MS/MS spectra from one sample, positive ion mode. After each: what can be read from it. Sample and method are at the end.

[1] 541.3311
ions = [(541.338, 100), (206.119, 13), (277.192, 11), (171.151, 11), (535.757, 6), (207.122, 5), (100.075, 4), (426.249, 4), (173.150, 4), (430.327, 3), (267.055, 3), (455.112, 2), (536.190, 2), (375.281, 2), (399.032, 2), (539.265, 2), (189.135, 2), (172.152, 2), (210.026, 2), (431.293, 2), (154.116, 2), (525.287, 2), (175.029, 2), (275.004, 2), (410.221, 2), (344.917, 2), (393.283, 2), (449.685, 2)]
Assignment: Unassigned. RT = 162 s

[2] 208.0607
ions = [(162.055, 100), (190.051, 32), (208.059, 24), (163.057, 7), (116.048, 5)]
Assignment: Ion C10H10NO4+, likely [M+H]+ of C10H9NO4; structure open. RT = 88 s.
Structure candidates for C10H9NO4 [M+H]+, most likely first: 0.08 2-(6-hydroxy-2-oxo-1,3-dihydroindol-3-yl)acetic acid, O=C(O)CC1C(=O)Nc2cc(O)ccc21; 0.07 2-(7-hydroxy-2-oxo-1,3-dihydroindol-3-yl)acetic acid, O=C(O)CC1C(=O)Nc2c(O)cccc21; 0.05 2-(5-hydroxy-2-oxo-1,3-dihydroindol-3-yl)acetic acid, O=C(O)CC1C(=O)Nc2ccc(O)cc21 (in silico); 0.80 other
Assigned peaks: 162.055 C9H8NO2+; 190.051 C10H8NO3+; 208.059 C10H10NO4+ (precursor)

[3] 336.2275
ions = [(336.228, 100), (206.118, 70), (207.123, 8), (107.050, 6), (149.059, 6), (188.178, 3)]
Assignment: Ion C18H30N3O3+, likely [M+H]+ of C18H29N3O3; structure open. Class: Phenols. RT = 83 s.
Structure candidates for C18H29N3O3 [M+H]+, most likely first: 0.22 CC(=O)NCCCCNCCCNC(=O)CCc1ccc(O)cc1 (in silico); 0.78 other
Assigned peaks: 107.050 C7H7O+; 149.059 C9H9O2+; 206.118 C12H16NO2+; 336.228 C18H30N3O3+ (precursor)

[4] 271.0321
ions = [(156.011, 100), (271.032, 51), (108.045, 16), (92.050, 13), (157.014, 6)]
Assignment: Level 2: sulfamethizole | C9H10N4O2S2 | [M+H]+ | n1nc(NS(=O)(=O)c2ccc(N)cc2)sc1C. RT = 133 s.
Assigned peaks: 92.050 C6H6N+ from *c1ccc(N)cc1; 108.045 C6H6NO+; 156.011 C6H6NO2S+ from *S(=O)(=O)c1ccc(N)cc1; 271.032 C9H11N4O2S2+ (precursor)

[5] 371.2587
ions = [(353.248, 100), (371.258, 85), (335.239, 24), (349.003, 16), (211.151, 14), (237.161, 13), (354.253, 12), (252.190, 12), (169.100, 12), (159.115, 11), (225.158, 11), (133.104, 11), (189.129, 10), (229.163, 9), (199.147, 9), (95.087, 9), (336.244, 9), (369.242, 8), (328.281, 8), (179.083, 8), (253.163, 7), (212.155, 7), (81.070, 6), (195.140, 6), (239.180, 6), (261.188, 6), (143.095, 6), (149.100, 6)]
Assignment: Ion formula C24H35O3+; adduct and structure open. RT = 231 s.
Assigned peaks: 81.070 C6H9+; 239.180 C18H23+; 335.239 C24H31O+; 353.248 C24H33O2+; 371.258 C24H35O3+ (precursor)

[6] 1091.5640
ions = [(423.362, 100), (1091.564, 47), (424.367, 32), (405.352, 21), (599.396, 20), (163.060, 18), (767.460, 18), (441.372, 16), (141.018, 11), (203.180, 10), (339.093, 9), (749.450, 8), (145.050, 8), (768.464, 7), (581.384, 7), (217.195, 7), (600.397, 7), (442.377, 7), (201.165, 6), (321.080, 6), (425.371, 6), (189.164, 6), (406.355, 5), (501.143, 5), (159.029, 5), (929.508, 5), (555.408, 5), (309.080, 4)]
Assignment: Ion C53H87O23+, likely [M+H]+ of C53H86O23; structure open. RT = 229 s.
Structure candidates for C53H86O23 [M+H]+, most likely first: 0.09 CC1(C)CC(OC2OCC(O)C(O)C2O)C2(C)CCC3(C)C(=CCC4C5(C)CCC(OC6OC(C(=O)O)C(O)C(O)C6OC6OC(CO)C(O)C(O)C6OC6OC(CO)C(O)C(O)C6O)C(C)(CO)C5CCC43C)C2C1 (in silico); 0.08 CC1(C)CC2C3=CCC4C5(C)CCC(OC6OC(C(=O)O)C(O)C(O)C6OC6OC(CO)C(O)C(O)C6OC6OC(CO)C(O)C(O)C6O)C(C)(CO)C5CCC4(C)C3(C)CCC2(C)CC1OC1OCC(O)C(O)C1O; 0.83 other
Assigned peaks: 141.018 C6H5O4+; 145.050 C6H9O4+; 159.029 C6H7O5+; 163.060 C6H11O5+; 189.164 C14H21+; 201.165 C15H21+; 203.180 C15H23+; 217.195 C16H25+; 309.080 C11H17O10+; 321.080 C12H17O10+; 339.093 C12H19O11+; 405.352 C30H45+; 423.362 C30H47O+; 441.372 C30H49O2+; 767.460 C41H67O13+; 929.508 C47H77O18+; 1091.564 C53H87O23+ (precursor)

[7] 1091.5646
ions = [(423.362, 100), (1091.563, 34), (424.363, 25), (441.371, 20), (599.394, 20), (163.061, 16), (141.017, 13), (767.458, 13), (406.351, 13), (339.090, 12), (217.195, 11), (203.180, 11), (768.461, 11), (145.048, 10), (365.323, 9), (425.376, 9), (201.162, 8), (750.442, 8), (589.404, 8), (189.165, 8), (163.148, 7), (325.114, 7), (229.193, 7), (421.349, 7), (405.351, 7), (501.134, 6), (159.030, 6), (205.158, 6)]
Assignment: Ion C53H87O23+, likely [M+H]+ of C53H86O23; structure open. RT = 228 s.
Structure candidates for C53H86O23 [M+H]+, most likely first: 0.09 CC1(C)CC(OC2OCC(O)C(O)C2O)C2(C)CCC3(C)C(=CCC4C5(C)CCC(OC6OC(C(=O)O)C(O)C(O)C6OC6OC(CO)C(O)C(O)C6OC6OC(CO)C(O)C(O)C6O)C(C)(CO)C5CCC43C)C2C1 (in silico); 0.08 CC1(C)CC2C3=CCC4C5(C)CCC(OC6OC(C(=O)O)C(O)C(O)C6OC6OC(CO)C(O)C(O)C6OC6OC(CO)C(O)C(O)C6O)C(C)(CO)C5CCC4(C)C3(C)CCC2(C)CC1OC1OCC(O)C(O)C1O; 0.83 other
Assigned peaks: 159.030 C6H7O5+; 163.148 C12H19+; 203.180 C15H23+; 205.158 C14H21O+; 217.195 C16H25+; 325.114 C12H21O10+; 365.323 C27H41+; 405.351 C30H45+; 421.349 C30H45O+; 423.362 C30H47O+; 425.376 C30H49O+; 441.371 C30H49O2+; 501.134 C32H21O6+; 767.458 C41H67O13+; 768.461 C41H68O13+•; 1091.563 C53H87O23+ (precursor)

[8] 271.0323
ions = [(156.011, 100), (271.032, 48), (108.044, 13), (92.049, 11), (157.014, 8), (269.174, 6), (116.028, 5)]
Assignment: Level 2: sulfamethizole | C9H10N4O2S2 | [M+H]+ | Cc1nnc(NS(=O)(=O)c2ccc(N)cc2)s1. RT = 130 s.
Assigned peaks: 92.049 C6H6N+ from *c1ccc(N)cc1; 108.044 C6H6NO+; 116.028 C3H6N3S+; 156.011 C6H6NO2S+ from *S(=O)(=O)c1ccc(N)cc1; 271.032 C9H11N4O2S2+ (precursor)

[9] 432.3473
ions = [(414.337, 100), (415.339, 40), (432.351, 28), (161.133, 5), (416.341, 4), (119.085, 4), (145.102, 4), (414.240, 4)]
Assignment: Ion formula C27H46NO3+; adduct and structure open. RT = 239 s.
Assigned peaks: 119.085 C9H11+; 145.102 C11H13+; 161.133 C12H17+; 414.337 C27H44NO2+; 432.351 C27H46NO3+ (precursor)

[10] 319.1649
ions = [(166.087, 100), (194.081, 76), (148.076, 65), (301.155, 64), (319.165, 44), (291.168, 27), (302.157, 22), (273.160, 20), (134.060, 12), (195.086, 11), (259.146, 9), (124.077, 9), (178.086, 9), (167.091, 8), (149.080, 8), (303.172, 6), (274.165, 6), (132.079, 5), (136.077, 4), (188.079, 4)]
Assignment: Ion C17H23N2O4+, likely [M+H]+ of C17H22N2O4; structure open. RT = 198 s.
Assigned peaks: 134.060 C8H8NO+; 136.077 C8H10NO+; 148.076 C9H10NO+; 166.087 C9H12NO2+; 178.086 C10H12NO2+; 194.081 C10H12NO3+; 273.160 C16H21N2O2+; 301.155 C17H21N2O3+; 319.165 C17H23N2O4+ (precursor)

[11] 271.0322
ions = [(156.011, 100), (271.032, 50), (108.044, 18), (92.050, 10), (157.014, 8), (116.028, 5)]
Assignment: C9H10N4O2S2, seen as [M+H]+. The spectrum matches sulfamethizole, Cc1nnc(NS(=O)(=O)c2ccc(N)cc2)s1 (MSI level 2). Class: Benzene and substituted derivatives. RT = 132 s.
Assigned peaks: 92.050 C6H6N+ from *c1ccc(N)cc1; 108.044 C6H6NO+; 116.028 C3H6N3S+; 156.011 C6H6NO2S+ from *S(=O)(=O)c1ccc(N)cc1; 271.032 C9H11N4O2S2+ (precursor)

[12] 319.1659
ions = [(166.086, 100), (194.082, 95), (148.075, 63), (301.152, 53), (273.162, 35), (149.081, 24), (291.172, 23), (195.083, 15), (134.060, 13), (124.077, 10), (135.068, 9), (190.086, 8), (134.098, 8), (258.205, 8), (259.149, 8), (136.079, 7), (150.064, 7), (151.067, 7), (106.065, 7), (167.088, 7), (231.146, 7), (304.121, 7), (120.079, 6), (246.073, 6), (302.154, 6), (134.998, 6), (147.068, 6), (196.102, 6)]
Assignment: Ion C17H23N2O4+, likely [M+H]+ of C17H22N2O4; structure open. RT = 192 s.
Assigned peaks: 106.065 C7H8N+; 134.060 C8H8NO+; 148.075 C9H10NO+; 166.086 C9H12NO2+; 190.086 C11H12NO2+; 194.082 C10H12NO3+; 291.172 C16H23N2O3+

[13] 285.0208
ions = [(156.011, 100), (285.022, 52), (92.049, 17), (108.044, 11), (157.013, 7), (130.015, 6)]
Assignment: Formula C10H9ClN4O2S, ion [M+H]+. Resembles Sulfachloropyridazine (Nc1ccc(S(=O)(=O)Nc2ccc(Cl)nn2)cc1) but not peak for peak; possibly an isomer. Ambiguous: Sulfaclozine (Nc1ccc(S(=O)(=O)Nc2cncc(Cl)n2)cc1) fits too. RT = 151 s.
Assigned peaks: 92.049 C6H6N+; 108.044 C6H6NO+; 156.011 C6H6NO2S+; 285.022 C10H10ClN4O2S+ (precursor)

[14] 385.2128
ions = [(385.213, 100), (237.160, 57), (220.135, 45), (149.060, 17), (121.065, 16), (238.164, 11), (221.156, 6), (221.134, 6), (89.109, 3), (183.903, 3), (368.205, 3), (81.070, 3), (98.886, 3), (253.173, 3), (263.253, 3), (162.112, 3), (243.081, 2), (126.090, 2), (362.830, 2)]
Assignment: Ion formula C22H29N2O4+; adduct and structure open. RT = 193 s.
Assigned peaks: 81.070 C6H9+; 121.065 C8H9O+; 149.060 C9H9O2+; 162.112 C7H16NO3+; 220.135 C13H18NO2+; 221.134 C17H17+; 237.160 C13H21N2O2+; 385.213 C22H29N2O4+ (precursor)

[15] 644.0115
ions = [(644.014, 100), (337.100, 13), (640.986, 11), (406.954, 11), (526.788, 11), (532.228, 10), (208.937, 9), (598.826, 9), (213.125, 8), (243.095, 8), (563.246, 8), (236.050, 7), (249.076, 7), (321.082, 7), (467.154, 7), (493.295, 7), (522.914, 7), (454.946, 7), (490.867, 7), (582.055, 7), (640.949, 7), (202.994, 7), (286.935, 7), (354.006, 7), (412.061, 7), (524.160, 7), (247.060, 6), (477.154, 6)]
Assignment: Unassigned. RT = 145 s

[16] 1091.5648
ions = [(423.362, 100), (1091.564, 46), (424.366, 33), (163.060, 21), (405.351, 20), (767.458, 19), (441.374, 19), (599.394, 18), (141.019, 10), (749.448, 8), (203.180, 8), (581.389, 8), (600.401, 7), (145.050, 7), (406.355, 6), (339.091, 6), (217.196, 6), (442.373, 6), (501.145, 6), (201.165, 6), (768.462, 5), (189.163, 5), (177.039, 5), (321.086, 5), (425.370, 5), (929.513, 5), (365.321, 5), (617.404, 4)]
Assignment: Ion C53H87O23+, likely [M+H]+ of C53H86O23; structure open. RT = 230 s.
Structure candidates for C53H86O23 [M+H]+, most likely first: 0.09 CC1(C)CC(OC2OCC(O)C(O)C2O)C2(C)CCC3(C)C(=CCC4C5(C)CCC(OC6OC(C(=O)O)C(O)C(O)C6OC6OC(CO)C(O)C(O)C6OC6OC(CO)C(O)C(O)C6O)C(C)(CO)C5CCC43C)C2C1 (in silico); 0.08 CC1(C)CC2C3=CCC4C5(C)CCC(OC6OC(C(=O)O)C(O)C(O)C6OC6OC(CO)C(O)C(O)C6OC6OC(CO)C(O)C(O)C6O)C(C)(CO)C5CCC4(C)C3(C)CCC2(C)CC1OC1OCC(O)C(O)C1O; 0.83 other
Assigned peaks: 141.019 C6H5O4+; 145.050 C6H9O4+; 163.060 C6H11O5+; 177.039 C6H9O6+; 189.163 C14H21+; 201.165 C15H21+; 203.180 C15H23+; 217.196 C16H25+; 339.091 C12H19O11+; 365.321 C27H41+; 405.351 C30H45+; 423.362 C30H47O+; 441.374 C30H49O2+; 501.145 C18H29O16+; 617.404 C36H57O8+; 749.448 C41H65O12+; 767.458 C41H67O13+; 929.513 C47H77O18+; 1091.564 C53H87O23+ (precursor)

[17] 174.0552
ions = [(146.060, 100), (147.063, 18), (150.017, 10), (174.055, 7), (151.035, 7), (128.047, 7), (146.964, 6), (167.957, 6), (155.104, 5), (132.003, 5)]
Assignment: Ion C10H8NO2+, likely [M+H]+ of C10H7NO2; structure open. RT = 128 s.
Structure candidates for C10H7NO2 [M+H]+, most likely first: 0.47 2-quinolinecarboxylic acid, O=C(O)c1ccc2ccccc2n1; 0.53 other
Assigned peaks: 146.060 C9H8NO+; 174.055 C10H8NO2+ (precursor)

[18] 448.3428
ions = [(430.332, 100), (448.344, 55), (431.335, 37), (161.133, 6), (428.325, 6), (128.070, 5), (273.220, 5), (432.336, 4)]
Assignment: Ion formula C27H46NO4+; adduct and structure open. RT = 211 s.
Assigned peaks: 128.070 C6H10NO2+; 161.133 C12H17+; 273.220 C19H29O+; 430.332 C27H44NO3+; 448.344 C27H46NO4+ (precursor)

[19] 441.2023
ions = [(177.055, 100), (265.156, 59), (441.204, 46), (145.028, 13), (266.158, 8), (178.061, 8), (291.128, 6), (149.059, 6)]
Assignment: Level 3: C24H28N2O6 | [M+H]+ | Diferuloyl putrescine or isomer | c1(OC)cc(C=CC(=O)NCCCCNC(=O)C=Cc2ccc(O)c(OC)c2)ccc1O. Class: Benzenoids > Phenols. RT = 208 s.
Assigned peaks: 145.028 C9H5O2+; 149.059 C9H9O2+; 177.055 C10H9O3+; 265.156 C14H21N2O3+; 441.204 C24H29N2O6+ (precursor)

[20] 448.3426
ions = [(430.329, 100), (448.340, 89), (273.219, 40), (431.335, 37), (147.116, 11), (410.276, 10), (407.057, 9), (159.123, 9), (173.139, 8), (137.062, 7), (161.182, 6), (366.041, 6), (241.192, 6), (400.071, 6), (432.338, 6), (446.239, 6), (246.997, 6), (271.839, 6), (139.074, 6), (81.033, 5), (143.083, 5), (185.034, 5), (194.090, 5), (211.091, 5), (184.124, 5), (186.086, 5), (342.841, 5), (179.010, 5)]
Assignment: Ion formula C27H46NO4+; adduct and structure open. RT = 209 s.
Assigned peaks: 81.033 C5H5O+; 147.116 C11H15+; 430.329 C27H44NO3+; 448.340 C27H46NO4+ (precursor)

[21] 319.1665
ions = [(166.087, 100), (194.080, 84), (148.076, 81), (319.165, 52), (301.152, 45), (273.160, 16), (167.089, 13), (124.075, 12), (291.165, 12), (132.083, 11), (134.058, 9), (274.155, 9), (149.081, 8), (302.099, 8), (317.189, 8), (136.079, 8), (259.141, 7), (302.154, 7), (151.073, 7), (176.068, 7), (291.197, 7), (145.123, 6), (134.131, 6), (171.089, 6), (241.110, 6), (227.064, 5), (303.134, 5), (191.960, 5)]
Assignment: Ion C17H23N2O4+, likely [M+H]+ of C17H22N2O4; structure open. RT = 197 s.
Assigned peaks: 124.075 C7H10NO+; 145.123 C8H17O2+; 148.076 C9H10NO+; 166.087 C9H12NO2+; 194.080 C10H12NO3+; 273.160 C16H21N2O2+; 303.134 C16H19N2O4+; 319.165 C17H23N2O4+ (precursor)

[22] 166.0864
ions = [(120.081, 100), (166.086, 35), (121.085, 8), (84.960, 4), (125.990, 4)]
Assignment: Level 2: Phenylalanine | C9H11NO2 | [M+H]+ | NC(Cc1ccccc1)C(=O)O A positional isomer or stereoisomer could give the same spectrum. RT = 32 s.
Assigned peaks: 120.081 C8H10N+; 166.086 C9H12NO2+ (precursor)

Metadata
Sample origin: Homo sapiens
Mass spectrometer: impact
Study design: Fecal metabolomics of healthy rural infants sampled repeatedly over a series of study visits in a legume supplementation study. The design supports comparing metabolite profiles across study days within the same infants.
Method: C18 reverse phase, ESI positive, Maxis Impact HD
Material: feces
Clinical group: healthy
Extract: ethanol-water (9:1)
Time: day 0
Title: Malawi Legume Study
Keywords: Stool, metabolomics
Repository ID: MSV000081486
